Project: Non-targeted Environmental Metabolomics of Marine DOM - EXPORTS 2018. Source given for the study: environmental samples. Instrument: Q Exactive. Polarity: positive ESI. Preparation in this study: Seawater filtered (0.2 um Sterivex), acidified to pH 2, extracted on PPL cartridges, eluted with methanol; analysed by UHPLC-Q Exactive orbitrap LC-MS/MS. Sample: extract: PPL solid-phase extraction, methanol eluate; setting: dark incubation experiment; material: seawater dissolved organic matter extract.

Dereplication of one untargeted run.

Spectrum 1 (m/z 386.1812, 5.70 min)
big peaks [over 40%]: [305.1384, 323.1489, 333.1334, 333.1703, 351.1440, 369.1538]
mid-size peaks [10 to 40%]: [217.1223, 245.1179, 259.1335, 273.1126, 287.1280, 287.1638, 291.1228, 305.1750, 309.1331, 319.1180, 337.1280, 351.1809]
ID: C18H28NO8+; most likely C18H24O8 as [M+NH4]+. No structure assigned. Estimated probability 0.96.
Peaks: 217.1223 C14H17O2+ (C4H11NO6 lost); 245.1179 C15H17O3+ (C3H11NO5 lost); 259.1335 C16H19O3+ (C2H9NO5 lost); 273.1126 C16H17O4+ (C2H11NO4 lost); 287.1280 C17H19O4+ (CH9NO4 lost); 291.1228 C16H19O5+ (C2H9NO3 lost); 305.1384 C17H21O5+ (CH7NO3 lost); 309.1331 C16H21O6+ (C2H7NO2 lost); 319.1180 C17H19O6+ (CH9NO2 lost); 323.1489 C17H23O6+ (CH5NO2 lost); 333.1334 C18H21O6+ (2 H2O + NH3 lost); 337.1280 C17H21O7+ (CH7NO lost); 351.1440 C18H23O7+ (H2O + NH3 lost); 369.1538 C18H25O8+ (NH3 lost)

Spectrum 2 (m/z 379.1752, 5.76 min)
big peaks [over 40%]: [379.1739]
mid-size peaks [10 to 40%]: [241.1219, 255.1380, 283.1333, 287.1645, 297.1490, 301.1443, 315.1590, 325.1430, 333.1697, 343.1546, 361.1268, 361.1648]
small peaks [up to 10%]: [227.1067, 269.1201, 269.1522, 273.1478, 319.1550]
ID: C20H27O7+; most likely C20H26O7 as [M+H]+. No structure assigned. Estimated probability 0.91.
Peaks: 227.1067 C15H15O2+ (C5H12O5 lost); 241.1219 C16H17O2+ (C4H10O5 lost); 255.1380 C17H19O2+ (C3H8O5 lost); 273.1478 C17H21O3+ (C3H6O4 lost); 283.1333 C18H19O3+ (C2H8O4 lost); 287.1645 C18H23O3+ (C2H4O4 lost); 297.1490 C19H21O3+ (CH6O4 lost); 301.1443 C18H21O4+ (C2H6O3 lost); 315.1590 C19H23O4+ (CH2O2 + H2O lost); 319.1550 C18H23O5+ (C2H4O2 lost); 325.1430 C20H21O4+ (3 H2O lost); 333.1697 C19H25O5+ (CH2O2 lost); 343.1546 C20H23O5+ (2 H2O lost); 361.1648 C20H25O6+ (H2O lost); 379.1739 C20H27O7+ (precursor)

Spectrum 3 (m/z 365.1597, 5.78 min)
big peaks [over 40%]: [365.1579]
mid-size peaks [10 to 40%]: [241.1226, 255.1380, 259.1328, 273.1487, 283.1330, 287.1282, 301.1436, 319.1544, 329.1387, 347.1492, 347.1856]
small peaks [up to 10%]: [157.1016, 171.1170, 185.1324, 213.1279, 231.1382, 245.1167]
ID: Composition C19H25O7+; not identified further. Estimated probability 1.00.
Peaks: 157.1016 C12H13+; 171.1170 C13H15+ (C6H10O7 lost); 185.1324 C14H17+ (C5H8O7 lost); 213.1279 C15H17O+ (C4H8O6 lost); 231.1382 C15H19O2+ (C4H6O5 lost); 241.1226 C16H17O2+ (C3H8O5 lost); 245.1167 C15H17O3+ (C4H8O4 lost); 255.1380 C17H19O2+ (C2H6O5 lost); 259.1328 C16H19O3+ (C3H6O4 lost); 273.1487 C17H21O3+ (C2H4O4 lost); 283.1330 C18H19O3+ (CH6O4 lost); 287.1282 C17H19O4+ (C2H6O3 lost); 301.1436 C18H21O4+ (CH2O2 + H2O lost); 319.1544 C18H23O5+ (CH2O2 lost); 329.1387 C19H21O5+ (2 H2O lost); 347.1492 C19H23O6+ (H2O lost); 365.1579 C19H25O7+ (precursor)

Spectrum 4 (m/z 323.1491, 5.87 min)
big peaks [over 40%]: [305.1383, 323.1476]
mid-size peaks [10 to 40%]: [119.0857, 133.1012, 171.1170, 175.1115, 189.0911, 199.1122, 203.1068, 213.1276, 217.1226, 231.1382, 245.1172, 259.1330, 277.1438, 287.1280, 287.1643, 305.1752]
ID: Composition C17H23O6+; not identified further. Estimated probability 1.00.
Peaks: 119.0857 C9H11+; 133.1012 C10H13+ (C7H10O6 lost); 171.1170 C13H15+ (C4H8O6 lost); 175.1115 C12H15O+ (C5H8O5 lost); 189.0911 C12H13O2+ (C5H10O4 lost); 199.1122 C14H15O+ (C3H8O5 lost); 203.1068 C13H15O2+ (C4H8O4 lost); 213.1276 C15H17O+ (C2H6O5 lost); 217.1226 C14H17O2+ (C3H6O4 lost); 231.1382 C15H19O2+ (C2H4O4 lost); 245.1172 C15H17O3+ (C2H6O3 lost); 259.1330 C16H19O3+ (CH2O2 + H2O lost); 277.1438 C16H21O4+ (CH2O2 lost); 287.1280 C17H19O4+ (2 H2O lost); 305.1383 C17H21O5+ (H2O lost); 323.1476 C17H23O6+ (precursor)

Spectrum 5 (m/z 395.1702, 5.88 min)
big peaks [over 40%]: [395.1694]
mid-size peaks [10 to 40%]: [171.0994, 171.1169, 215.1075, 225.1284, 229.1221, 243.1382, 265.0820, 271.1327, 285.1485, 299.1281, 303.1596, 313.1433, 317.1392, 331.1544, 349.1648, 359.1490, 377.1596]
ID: C20H27O8+; most likely C20H26O8 as [M+H]+. No structure assigned. Estimated probability 0.93.
Peaks: 171.1169 C13H15+; 215.1075 C14H15O2+ (C6H12O6 lost); 225.1284 C16H17O+ (C4H10O7 lost); 229.1221 C15H17O2+ (C5H10O6 lost); 243.1382 C16H19O2+ (C4H8O6 lost); 271.1327 C17H19O3+ (C3H8O5 lost); 285.1485 C18H21O3+ (C2H6O5 lost); 299.1281 C18H19O4+ (C2H8O4 lost); 303.1596 C18H23O4+ (C2H4O4 lost); 313.1433 C19H21O4+ (CH6O4 lost); 317.1392 C18H21O5+ (C2H6O3 lost); 331.1544 C19H23O5+ (CH2O2 + H2O lost); 349.1648 C19H25O6+ (CH2O2 lost); 359.1490 C20H23O6+ (2 H2O lost); 377.1596 C20H25O7+ (H2O lost); 395.1694 C20H27O8+ (precursor)

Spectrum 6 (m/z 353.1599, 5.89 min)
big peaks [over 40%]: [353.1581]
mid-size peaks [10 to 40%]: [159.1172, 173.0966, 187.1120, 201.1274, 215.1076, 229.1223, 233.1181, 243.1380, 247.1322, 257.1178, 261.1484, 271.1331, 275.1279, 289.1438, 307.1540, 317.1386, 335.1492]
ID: C18H25O7+; most likely C18H24O7 as [M+H]+. No structure assigned. Estimated probability 0.83.
Peaks: 159.1172 C12H15+ (C6H10O7 lost); 173.0966 C12H13O+ (C6H12O6 lost); 187.1120 C13H15O+ (C5H10O6 lost); 201.1274 C14H17O+ (C4H8O6 lost); 215.1076 C14H15O2+ (C4H10O5 lost); 229.1223 C15H17O2+ (C3H8O5 lost); 233.1181 C14H17O3+ (C4H8O4 lost); 243.1380 C16H19O2+ (C2H6O5 lost); 247.1322 C15H19O3+ (C3H6O4 lost); 257.1178 C16H17O3+ (C2H8O4 lost); 261.1484 C16H21O3+ (C2H4O4 lost); 271.1331 C17H19O3+ (CH6O4 lost); 275.1279 C16H19O4+ (C2H6O3 lost); 289.1438 C17H21O4+ (CH2O2 + H2O lost); 307.1540 C17H23O5+ (CH2O2 lost); 317.1386 C18H21O5+ (2 H2O lost); 335.1492 C18H23O6+ (H2O lost); 353.1581 C18H25O7+ (precursor)

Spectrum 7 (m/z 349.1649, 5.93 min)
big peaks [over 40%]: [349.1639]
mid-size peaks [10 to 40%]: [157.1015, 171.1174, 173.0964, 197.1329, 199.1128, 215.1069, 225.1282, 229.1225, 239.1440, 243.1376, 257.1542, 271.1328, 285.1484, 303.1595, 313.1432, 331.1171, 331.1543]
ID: Composition C19H25O6+; not identified further. Estimated probability 1.00.
Peaks: 157.1015 C12H13+ (C7H12O6 lost); 171.1174 C13H15+ (C6H10O6 lost); 173.0964 C12H13O+ (C7H12O5 lost); 197.1329 C15H17+ (C4H8O6 lost); 199.1128 C14H15O+ (C5H10O5 lost); 215.1069 C14H15O2+ (C5H10O4 lost); 225.1282 C16H17O+ (C3H8O5 lost); 229.1225 C15H17O2+ (C4H8O4 lost); 239.1440 C17H19O+ (C2H6O5 lost); 243.1376 C16H19O2+ (C3H6O4 lost); 257.1542 C17H21O2+ (C2H4O4 lost); 271.1328 C17H19O3+ (C2H6O3 lost); 285.1484 C18H21O3+ (CH2O2 + H2O lost); 303.1595 C18H23O4+ (CH2O2 lost); 313.1432 C19H21O4+ (2 H2O lost); 331.1543 C19H23O5+ (H2O lost); 349.1639 C19H25O6+ (precursor)

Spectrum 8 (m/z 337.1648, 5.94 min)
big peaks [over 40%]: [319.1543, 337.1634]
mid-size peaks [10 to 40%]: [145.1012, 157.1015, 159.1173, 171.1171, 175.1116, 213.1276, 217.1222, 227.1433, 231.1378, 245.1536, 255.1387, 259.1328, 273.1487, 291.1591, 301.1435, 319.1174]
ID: C18H25O6+; most likely C18H24O6 as [M+H]+. No structure assigned. Estimated probability 0.96.
Peaks: 145.1012 C11H13+ (C7H12O6 lost); 157.1015 C12H13+ (C6H12O6 lost); 159.1173 C12H15+ (C6H10O6 lost); 171.1171 C13H15+ (C5H10O6 lost); 175.1116 C12H15O+ (C6H10O5 lost); 213.1276 C15H17O+ (C3H8O5 lost); 217.1222 C14H17O2+ (C4H8O4 lost); 227.1433 C16H19O+ (C2H6O5 lost); 231.1378 C15H19O2+ (C3H6O4 lost); 245.1536 C16H21O2+ (C2H4O4 lost); 255.1387 C17H19O2+ (CH6O4 lost); 259.1328 C16H19O3+ (C2H6O3 lost); 273.1487 C17H21O3+ (CH2O2 + H2O lost); 291.1591 C17H23O4+ (CH2O2 lost); 301.1435 C18H21O4+ (2 H2O lost); 319.1543 C18H23O5+ (H2O lost); 337.1634 C18H25O6+ (precursor)

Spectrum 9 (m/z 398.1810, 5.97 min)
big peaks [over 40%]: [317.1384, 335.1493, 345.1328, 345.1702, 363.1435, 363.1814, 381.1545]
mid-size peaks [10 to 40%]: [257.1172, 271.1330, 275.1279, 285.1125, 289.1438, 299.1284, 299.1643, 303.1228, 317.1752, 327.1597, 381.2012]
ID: C19H28NO8+; most likely C19H24O8 as [M+NH4]+. No structure assigned. Estimated probability 0.97.
Peaks: 257.1172 C16H17O3+ (C3H11NO5 lost); 271.1330 C17H19O3+ (C2H9NO5 lost); 275.1279 C16H19O4+ (C3H9NO4 lost); 285.1125 C17H17O4+ (C2H11NO4 lost); 289.1438 C17H21O4+ (C2H7NO4 lost); 299.1284 C18H19O4+ (CH9NO4 lost); 303.1228 C17H19O5+ (C2H9NO3 lost); 317.1384 C18H21O5+ (CH7NO3 lost); 335.1493 C18H23O6+ (CH5NO2 lost); 345.1328 C19H21O6+ (2 H2O + NH3 lost); 363.1435 C19H23O7+ (H2O + NH3 lost); 381.1545 C19H25O8+ (NH3 lost)

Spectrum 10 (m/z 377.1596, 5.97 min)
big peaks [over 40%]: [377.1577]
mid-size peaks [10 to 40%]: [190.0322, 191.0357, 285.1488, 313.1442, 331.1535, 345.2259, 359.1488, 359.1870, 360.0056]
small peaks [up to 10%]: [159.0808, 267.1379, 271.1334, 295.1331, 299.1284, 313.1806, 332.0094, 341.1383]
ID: Composition C20H25O7+; not identified further. Estimated probability 1.00.
Peaks: 159.0808 C11H11O+; 267.1379 C18H19O2+ (C2H6O5 lost); 271.1334 C17H19O3+ (C3H6O4 lost); 285.1488 C18H21O3+ (C2H4O4 lost); 295.1331 C19H19O3+ (CH6O4 lost); 299.1284 C18H19O4+ (C2H6O3 lost); 313.1442 C19H21O4+ (CH2O2 + H2O lost); 331.1535 C19H23O5+ (CH2O2 lost); 341.1383 C20H21O5+ (2 H2O lost); 359.1488 C20H23O6+ (H2O lost); 377.1577 C20H25O7+ (precursor)

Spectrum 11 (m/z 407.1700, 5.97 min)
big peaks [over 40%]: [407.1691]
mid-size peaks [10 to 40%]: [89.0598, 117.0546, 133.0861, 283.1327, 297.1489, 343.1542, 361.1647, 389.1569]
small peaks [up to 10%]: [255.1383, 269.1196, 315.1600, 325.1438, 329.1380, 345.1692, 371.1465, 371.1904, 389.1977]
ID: Composition C21H27O8+; not identified further. Estimated probability 0.97.
Peaks: 89.0598 C4H9O2+; 117.0546 C5H9O3+; 133.0861 C6H13O3+; 255.1383 C17H19O2+ (C4H8O6 lost); 283.1327 C18H19O3+ (C3H8O5 lost); 297.1489 C19H21O3+ (C2H6O5 lost); 315.1600 C19H23O4+ (C2H4O4 lost); 325.1438 C20H21O4+ (CH6O4 lost); 329.1380 C19H21O5+ (C2H6O3 lost); 343.1542 C20H23O5+ (CH2O2 + H2O lost); 345.1692 C20H25O5+ (CH2O3 lost); 361.1647 C20H25O6+ (CH2O2 lost); 407.1691 C21H27O8+ (precursor)

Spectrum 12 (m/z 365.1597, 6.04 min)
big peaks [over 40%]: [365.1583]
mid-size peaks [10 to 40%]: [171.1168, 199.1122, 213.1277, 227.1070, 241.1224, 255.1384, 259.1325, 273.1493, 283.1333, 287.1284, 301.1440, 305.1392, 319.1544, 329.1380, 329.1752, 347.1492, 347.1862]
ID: C19H25O7+; most likely C19H24O7 as [M+H]+. No structure assigned. Estimated probability 0.88.
Peaks: 171.1168 C13H15+ (C6H10O7 lost); 199.1122 C14H15O+ (C5H10O6 lost); 213.1277 C15H17O+ (C4H8O6 lost); 227.1070 C15H15O2+ (C4H10O5 lost); 241.1224 C16H17O2+ (C3H8O5 lost); 255.1384 C17H19O2+ (C2H6O5 lost); 259.1325 C16H19O3+ (C3H6O4 lost); 273.1493 C17H21O3+ (C2H4O4 lost); 283.1333 C18H19O3+ (CH6O4 lost); 287.1284 C17H19O4+ (C2H6O3 lost); 301.1440 C18H21O4+ (CH2O2 + H2O lost); 305.1392 C17H21O5+ (C2H4O2 lost); 319.1544 C18H23O5+ (CH2O2 lost); 329.1380 C19H21O5+ (2 H2O lost); 347.1492 C19H23O6+ (H2O lost); 365.1583 C19H25O7+ (precursor)

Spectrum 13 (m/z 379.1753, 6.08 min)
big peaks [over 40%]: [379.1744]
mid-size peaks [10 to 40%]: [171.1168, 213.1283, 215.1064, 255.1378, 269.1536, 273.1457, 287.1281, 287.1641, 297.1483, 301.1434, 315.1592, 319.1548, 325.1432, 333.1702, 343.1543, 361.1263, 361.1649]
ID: C20H27O7+; most likely C20H26O7 as [M+H]+. No structure assigned. Estimated probability 0.93.
Peaks: 171.1168 C13H15+; 213.1283 C15H17O+ (C5H10O6 lost); 215.1064 C14H15O2+ (C6H12O5 lost); 255.1378 C17H19O2+ (C3H8O5 lost); 269.1536 C18H21O2+ (C2H6O5 lost); 287.1281 C17H19O4+ (C3H8O3 lost); 287.1641 C18H23O3+ (C2H4O4 lost); 297.1483 C19H21O3+ (CH6O4 lost); 301.1434 C18H21O4+ (C2H6O3 lost); 315.1592 C19H23O4+ (CH2O2 + H2O lost); 319.1548 C18H23O5+ (C2H4O2 lost); 325.1432 C20H21O4+ (3 H2O lost); 333.1702 C19H25O5+ (CH2O2 lost); 343.1543 C20H23O5+ (2 H2O lost); 361.1649 C20H25O6+ (H2O lost); 379.1744 C20H27O7+ (precursor)

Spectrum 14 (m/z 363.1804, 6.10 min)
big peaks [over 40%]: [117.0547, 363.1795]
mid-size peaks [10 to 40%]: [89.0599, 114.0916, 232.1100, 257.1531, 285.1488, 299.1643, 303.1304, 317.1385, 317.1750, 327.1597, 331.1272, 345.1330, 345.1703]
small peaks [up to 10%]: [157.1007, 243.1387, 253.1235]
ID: Composition C20H27O6+; not identified further. May be an in-source fragment. Estimated probability 1.00.
Peaks: 89.0599 C4H9O2+; 117.0547 C5H9O3+; 157.1007 C12H13+; 232.1100 C14H16O3+•; 243.1387 C16H19O2+ (C4H8O4 lost); 253.1235 C17H17O2+ (C3H10O4 lost); 257.1531 C17H21O2+ (C3H6O4 lost); 285.1488 C18H21O3+ (C2H6O3 lost); 299.1643 C19H23O3+ (CH2O2 + H2O lost); 317.1385 C18H21O5+ (C2H6O lost); 317.1750 C19H25O4+ (CH2O2 lost); 327.1597 C20H23O4+ (2 H2O lost); 345.1703 C20H25O5+ (H2O lost); 363.1795 C20H27O6+ (precursor)

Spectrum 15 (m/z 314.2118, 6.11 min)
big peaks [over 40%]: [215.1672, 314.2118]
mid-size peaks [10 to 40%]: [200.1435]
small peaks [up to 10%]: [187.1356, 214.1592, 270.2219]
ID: C20H28NO2+; most likely C20H27NO2 as [M+H]+. No structure assigned. Estimated probability 0.72.
Peaks: 200.1435 C14H18N+ (C6H10O2 lost); 214.1592 C15H20N+ (C5H8O2 lost); 215.1672 C15H21N+•; 270.2219 C19H28N+ (CO2 lost); 314.2118 C20H28NO2+ (precursor)

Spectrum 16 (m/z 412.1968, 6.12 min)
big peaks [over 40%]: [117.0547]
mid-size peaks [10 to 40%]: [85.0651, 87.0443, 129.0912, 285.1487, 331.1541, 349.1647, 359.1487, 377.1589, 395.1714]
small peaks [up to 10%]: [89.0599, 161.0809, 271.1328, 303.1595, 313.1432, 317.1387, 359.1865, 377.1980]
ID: C20H30NO8+; most likely C20H26O8 as [M+NH4]+. No structure assigned. Estimated probability 0.97.
Peaks: 85.0651 C5H9O+; 87.0443 C4H7O2+; 89.0599 C4H9O2+; 117.0547 C5H9O3+; 129.0912 C7H13O2+; 161.0809 C7H13O4+; 271.1328 C17H19O3+ (C3H11NO5 lost); 285.1487 C18H21O3+ (C2H9NO5 lost); 303.1595 C18H23O4+ (C2H7NO4 lost); 313.1432 C19H21O4+ (CH9NO4 lost); 317.1387 C18H21O5+ (C2H9NO3 lost); 331.1541 C19H23O5+ (CH7NO3 lost); 349.1647 C19H25O6+ (CH5NO2 lost); 359.1487 C20H23O6+ (2 H2O + NH3 lost); 377.1589 C20H25O7+ (H2O + NH3 lost); 395.1714 C20H27O8+ (NH3 lost)

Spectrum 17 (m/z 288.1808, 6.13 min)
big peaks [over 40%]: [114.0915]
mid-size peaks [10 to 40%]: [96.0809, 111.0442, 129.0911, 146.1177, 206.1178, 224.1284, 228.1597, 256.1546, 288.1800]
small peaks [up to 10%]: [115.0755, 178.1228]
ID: C14H26NO5+; most likely C14H25NO5 as [M+H]+. No structure assigned. Likely class: Fatty Acyls. Estimated probability 1.00.
Peaks: 96.0809 C6H10N+ (C8H16O5 lost); 111.0442 C6H7O2+ (C8H19NO3 lost); 114.0915 C6H12NO+ (C8H14O4 lost); 115.0755 C6H11O2+ (C8H15NO3 lost); 129.0911 C7H13O2+ (C7H13NO3 lost); 146.1177 C7H16NO2+ (C7H10O3 lost); 178.1228 C11H16NO+ (C3H10O4 lost); 206.1178 C12H16NO2+ (C2H10O3 lost); 224.1284 C12H18NO3+ (C2H8O2 lost); 228.1597 C12H22NO3+ (C2H4O2 lost); 256.1546 C13H22NO4+ (CH4O lost); 288.1800 C14H26NO5+ (precursor)
Structure candidates for C14H25NO5 [M+H]+, most likely first: COC(=O)CCCCCNC(=O)CCCCCC(=O)O (in silico) (0.10); COC(=O)CCCCCNC(=O)CCCCC(=O)OC (in silico) (0.05); something else (0.85)

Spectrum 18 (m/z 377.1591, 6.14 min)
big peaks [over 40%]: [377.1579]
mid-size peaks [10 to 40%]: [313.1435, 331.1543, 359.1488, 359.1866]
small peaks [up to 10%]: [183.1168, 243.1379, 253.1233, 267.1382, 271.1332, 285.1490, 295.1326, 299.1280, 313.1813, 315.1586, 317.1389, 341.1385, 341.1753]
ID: Composition C20H25O7+; not identified further. Estimated probability 1.00.
Peaks: 183.1168 C14H15+ (C6H10O7 lost); 243.1379 C16H19O2+ (C4H6O5 lost); 253.1233 C17H17O2+ (C3H8O5 lost); 267.1382 C18H19O2+ (C2H6O5 lost); 271.1332 C17H19O3+ (C3H6O4 lost); 285.1490 C18H21O3+ (C2H4O4 lost); 295.1326 C19H19O3+ (CH6O4 lost); 299.1280 C18H19O4+ (C2H6O3 lost); 313.1435 C19H21O4+ (CH2O2 + H2O lost); 315.1586 C19H23O4+ (CH2O3 lost); 317.1389 C18H21O5+ (C2H4O2 lost); 331.1543 C19H23O5+ (CH2O2 lost); 341.1385 C20H21O5+ (2 H2O lost); 359.1488 C20H23O6+ (H2O lost); 377.1579 C20H25O7+ (precursor)

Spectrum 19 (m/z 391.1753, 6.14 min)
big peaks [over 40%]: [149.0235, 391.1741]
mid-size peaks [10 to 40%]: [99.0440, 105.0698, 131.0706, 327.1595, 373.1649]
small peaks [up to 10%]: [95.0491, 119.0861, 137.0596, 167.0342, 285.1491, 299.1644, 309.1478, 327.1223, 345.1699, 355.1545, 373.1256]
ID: Composition C21H27O7+; not identified further. Estimated probability 1.00.
Peaks: 95.0491 C6H7O+; 99.0440 C5H7O2+; 105.0698 C8H9+; 119.0861 C9H11+; 131.0706 C6H11O3+; 137.0596 C8H9O2+; 149.0235 C8H5O3+; 167.0342 C8H7O4+; 285.1491 C18H21O3+ (C3H6O4 lost); 299.1644 C19H23O3+ (C2H4O4 lost); 309.1478 C20H21O3+ (CH6O4 lost); 327.1223 C19H19O5+ (C2H8O2 lost); 327.1595 C20H23O4+ (CH2O2 + H2O lost); 345.1699 C20H25O5+ (CH2O2 lost); 355.1545 C21H23O5+ (2 H2O lost); 373.1649 C21H25O6+ (H2O lost); 391.1741 C21H27O7+ (precursor)

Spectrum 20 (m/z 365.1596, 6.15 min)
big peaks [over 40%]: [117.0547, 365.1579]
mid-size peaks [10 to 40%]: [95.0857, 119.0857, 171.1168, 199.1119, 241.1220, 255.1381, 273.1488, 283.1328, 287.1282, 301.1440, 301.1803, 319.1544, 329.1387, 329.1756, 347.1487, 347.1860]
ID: Composition C19H25O7+; not identified further. Estimated probability 1.00.
Peaks: 95.0857 C7H11+; 117.0547 C5H9O3+; 119.0857 C9H11+; 171.1168 C13H15+ (C6H10O7 lost); 199.1119 C14H15O+ (C5H10O6 lost); 241.1220 C16H17O2+ (C3H8O5 lost); 255.1381 C17H19O2+ (C2H6O5 lost); 273.1488 C17H21O3+ (C2H4O4 lost); 283.1328 C18H19O3+ (CH6O4 lost); 287.1282 C17H19O4+ (C2H6O3 lost); 301.1440 C18H21O4+ (CH2O2 + H2O lost); 319.1544 C18H23O5+ (CH2O2 lost); 329.1387 C19H21O5+ (2 H2O lost); 347.1487 C19H23O6+ (H2O lost); 365.1579 C19H25O7+ (precursor)

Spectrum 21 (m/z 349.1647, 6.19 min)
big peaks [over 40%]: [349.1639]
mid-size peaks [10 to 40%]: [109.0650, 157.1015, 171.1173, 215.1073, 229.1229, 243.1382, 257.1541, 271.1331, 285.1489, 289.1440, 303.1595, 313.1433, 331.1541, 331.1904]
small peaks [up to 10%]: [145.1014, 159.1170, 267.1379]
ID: Composition C19H25O6+; not identified further. Estimated probability 1.00.
Peaks: 109.0650 C7H9O+; 145.1014 C11H13+; 157.1015 C12H13+ (C7H12O6 lost); 159.1170 C12H15+ (C7H10O6 lost); 171.1173 C13H15+ (C6H10O6 lost); 215.1073 C14H15O2+ (C5H10O4 lost); 229.1229 C15H17O2+ (C4H8O4 lost); 243.1382 C16H19O2+ (C3H6O4 lost); 257.1541 C17H21O2+ (C2H4O4 lost); 267.1379 C18H19O2+ (CH6O4 lost); 271.1331 C17H19O3+ (C2H6O3 lost); 285.1489 C18H21O3+ (CH2O2 + H2O lost); 289.1440 C17H21O4+ (C2H4O2 lost); 303.1595 C18H23O4+ (CH2O2 lost); 313.1433 C19H21O4+ (2 H2O lost); 331.1541 C19H23O5+ (H2O lost); 349.1639 C19H25O6+ (precursor)

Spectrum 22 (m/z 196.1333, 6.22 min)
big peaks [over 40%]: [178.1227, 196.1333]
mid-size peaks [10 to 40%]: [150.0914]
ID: Composition C11H18NO2+; not identified further. Estimated probability 1.00.
Peaks: 150.0914 C9H12NO+ (C2H6O lost); 178.1227 C11H16NO+ (H2O lost); 196.1333 C11H18NO2+ (precursor)

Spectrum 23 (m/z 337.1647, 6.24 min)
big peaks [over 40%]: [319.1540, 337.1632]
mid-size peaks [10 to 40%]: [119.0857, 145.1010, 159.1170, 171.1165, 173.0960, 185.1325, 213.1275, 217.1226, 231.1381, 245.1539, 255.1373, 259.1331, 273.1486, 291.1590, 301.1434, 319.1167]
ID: C18H25O6+; most likely C18H24O6 as [M+H]+. No structure assigned. Estimated probability 0.94.
Peaks: 119.0857 C9H11+; 145.1010 C11H13+ (C7H12O6 lost); 159.1170 C12H15+ (C6H10O6 lost); 171.1165 C13H15+ (C5H10O6 lost); 173.0960 C12H13O+ (C6H12O5 lost); 185.1325 C14H17+ (C4H8O6 lost); 213.1275 C15H17O+ (C3H8O5 lost); 217.1226 C14H17O2+ (C4H8O4 lost); 231.1381 C15H19O2+ (C3H6O4 lost); 245.1539 C16H21O2+ (C2H4O4 lost); 255.1373 C17H19O2+ (CH6O4 lost); 259.1331 C16H19O3+ (C2H6O3 lost); 273.1486 C17H21O3+ (CH2O2 + H2O lost); 291.1590 C17H23O4+ (CH2O2 lost); 301.1434 C18H21O4+ (2 H2O lost); 319.1540 C18H23O5+ (H2O lost); 337.1632 C18H25O6+ (precursor)

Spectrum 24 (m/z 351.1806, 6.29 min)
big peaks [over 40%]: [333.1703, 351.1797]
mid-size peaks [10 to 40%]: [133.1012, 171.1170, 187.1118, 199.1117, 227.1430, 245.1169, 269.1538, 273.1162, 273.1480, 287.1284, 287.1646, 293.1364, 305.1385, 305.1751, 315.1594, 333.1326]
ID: C19H27O6+; most likely C19H26O6 as [M+H]+. No structure assigned. Estimated probability 0.88.
Peaks: 133.1012 C10H13+; 171.1170 C13H15+ (C6H12O6 lost); 187.1118 C13H15O+ (C6H12O5 lost); 199.1117 C14H15O+ (C5H12O5 lost); 227.1430 C16H19O+ (C3H8O5 lost); 245.1169 C15H17O3+ (C4H10O3 lost); 269.1538 C18H21O2+ (CH6O4 lost); 273.1480 C17H21O3+ (C2H6O3 lost); 287.1284 C17H19O4+ (C2H8O2 lost); 287.1646 C18H23O3+ (CH2O2 + H2O lost); 305.1385 C17H21O5+ (C2H6O lost); 305.1751 C18H25O4+ (CH2O2 lost); 315.1594 C19H23O4+ (2 H2O lost); 333.1703 C19H25O5+ (H2O lost); 351.1797 C19H27O6+ (precursor)

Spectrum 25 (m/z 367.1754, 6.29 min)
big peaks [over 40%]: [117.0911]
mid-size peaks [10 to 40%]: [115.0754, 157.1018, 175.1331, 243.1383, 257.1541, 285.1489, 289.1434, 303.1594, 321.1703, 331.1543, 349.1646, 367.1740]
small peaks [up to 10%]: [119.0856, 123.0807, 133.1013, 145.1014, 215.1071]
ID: C19H27O7+; most likely C19H26O7 as [M+H]+. No structure assigned. Estimated probability 0.94.
Peaks: 115.0754 C6H11O2+; 117.0911 C6H13O2+; 119.0856 C9H11+; 133.1013 C10H13+; 145.1014 C11H13+; 157.1018 C12H13+; 175.1331 C9H19O3+ (C10H8O4 lost); 215.1071 C14H15O2+ (C5H12O5 lost); 243.1383 C16H19O2+ (C3H8O5 lost); 257.1541 C17H21O2+ (C2H6O5 lost); 285.1489 C18H21O3+ (CH6O4 lost); 289.1434 C17H21O4+ (C2H6O3 lost); 303.1594 C18H23O4+ (CH2O2 + H2O lost); 321.1703 C18H25O5+ (CH2O2 lost); 331.1543 C19H23O5+ (2 H2O lost); 349.1646 C19H25O6+ (H2O lost); 367.1740 C19H27O7+ (precursor)

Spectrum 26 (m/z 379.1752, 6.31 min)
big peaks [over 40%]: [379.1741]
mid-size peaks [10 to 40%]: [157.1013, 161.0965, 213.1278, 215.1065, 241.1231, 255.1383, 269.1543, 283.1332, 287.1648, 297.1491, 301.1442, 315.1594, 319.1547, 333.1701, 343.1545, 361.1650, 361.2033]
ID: C20H27O7+; most likely C20H26O7 as [M+H]+. No structure assigned. Estimated probability 0.92.
Peaks: 157.1013 C12H13+; 161.0965 C11H13O+; 213.1278 C15H17O+ (C5H10O6 lost); 215.1065 C14H15O2+ (C6H12O5 lost); 241.1231 C16H17O2+ (C4H10O5 lost); 255.1383 C17H19O2+ (C3H8O5 lost); 269.1543 C18H21O2+ (C2H6O5 lost); 283.1332 C18H19O3+ (C2H8O4 lost); 287.1648 C18H23O3+ (C2H4O4 lost); 297.1491 C19H21O3+ (CH6O4 lost); 301.1442 C18H21O4+ (C2H6O3 lost); 315.1594 C19H23O4+ (CH2O2 + H2O lost); 319.1547 C18H23O5+ (C2H4O2 lost); 333.1701 C19H25O5+ (CH2O2 lost); 343.1545 C20H23O5+ (2 H2O lost); 361.1650 C20H25O6+ (H2O lost); 379.1741 C20H27O7+ (precursor)

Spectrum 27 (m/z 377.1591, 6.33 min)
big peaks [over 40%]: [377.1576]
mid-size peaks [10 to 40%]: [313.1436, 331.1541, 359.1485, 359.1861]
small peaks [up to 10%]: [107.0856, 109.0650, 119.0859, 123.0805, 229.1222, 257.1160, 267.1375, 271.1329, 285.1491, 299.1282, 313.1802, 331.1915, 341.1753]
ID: Composition C20H25O7+; not identified further. Estimated probability 1.00.
Peaks: 107.0856 C8H11+; 109.0650 C7H9O+; 119.0859 C9H11+; 229.1222 C15H17O2+ (C5H8O5 lost); 267.1375 C18H19O2+ (C2H6O5 lost); 271.1329 C17H19O3+ (C3H6O4 lost); 285.1491 C18H21O3+ (C2H4O4 lost); 299.1282 C18H19O4+ (C2H6O3 lost); 313.1436 C19H21O4+ (CH2O2 + H2O lost); 331.1541 C19H23O5+ (CH2O2 lost); 359.1485 C20H23O6+ (H2O lost); 377.1576 C20H25O7+ (precursor)

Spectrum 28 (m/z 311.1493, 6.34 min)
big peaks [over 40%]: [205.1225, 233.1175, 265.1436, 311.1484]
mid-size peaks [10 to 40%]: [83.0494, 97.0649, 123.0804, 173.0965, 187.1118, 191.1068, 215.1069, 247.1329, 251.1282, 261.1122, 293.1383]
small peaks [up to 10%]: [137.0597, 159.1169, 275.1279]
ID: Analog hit: a known compound | COC(=O)C1=CC(O)C23OOC1CC2(C)CCC3C(C)C | [M+H]+ | delta +13.9793 | +O -H2. That gives C16H22O6 ([M+H]+). The scaffold is a hypothesis.
Peaks: 83.0494 C5H7O+; 97.0649 C6H9O+; 137.0597 C8H9O2+ (C8H14O4 lost); 159.1169 C12H15+ (C4H8O6 lost); 173.0965 C12H13O+ (C4H10O5 lost); 187.1118 C13H15O+ (C3H8O5 lost); 191.1068 C12H15O2+ (C4H8O4 lost); 205.1225 C13H17O2+ (C3H6O4 lost); 215.1069 C14H15O2+ (C2H8O4 lost); 233.1175 C14H17O3+ (C2H6O3 lost); 247.1329 C15H19O3+ (CH2O2 + H2O lost); 261.1122 C15H17O4+ (CH6O2 lost); 265.1436 C15H21O4+ (CH2O2 lost); 293.1383 C16H21O5+ (H2O lost); 311.1484 C16H23O6+ (precursor)

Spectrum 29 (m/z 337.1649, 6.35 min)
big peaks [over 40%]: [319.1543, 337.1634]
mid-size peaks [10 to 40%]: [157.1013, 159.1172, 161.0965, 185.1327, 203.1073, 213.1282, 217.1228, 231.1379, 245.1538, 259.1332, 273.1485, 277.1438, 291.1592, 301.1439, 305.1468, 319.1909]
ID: C18H25O6+; most likely C18H24O6 as [M+H]+. No structure assigned. Estimated probability 0.96.
Peaks: 157.1013 C12H13+ (C6H12O6 lost); 159.1172 C12H15+ (C6H10O6 lost); 161.0965 C11H13O+ (C7H12O5 lost); 185.1327 C14H17+ (C4H8O6 lost); 203.1073 C13H15O2+ (C5H10O4 lost); 213.1282 C15H17O+ (C3H8O5 lost); 217.1228 C14H17O2+ (C4H8O4 lost); 231.1379 C15H19O2+ (C3H6O4 lost); 245.1538 C16H21O2+ (C2H4O4 lost); 259.1332 C16H19O3+ (C2H6O3 lost); 273.1485 C17H21O3+ (CH2O2 + H2O lost); 277.1438 C16H21O4+ (C2H4O2 lost); 291.1592 C17H23O4+ (CH2O2 lost); 301.1439 C18H21O4+ (2 H2O lost); 319.1543 C18H23O5+ (H2O lost); 337.1634 C18H25O6+ (precursor)
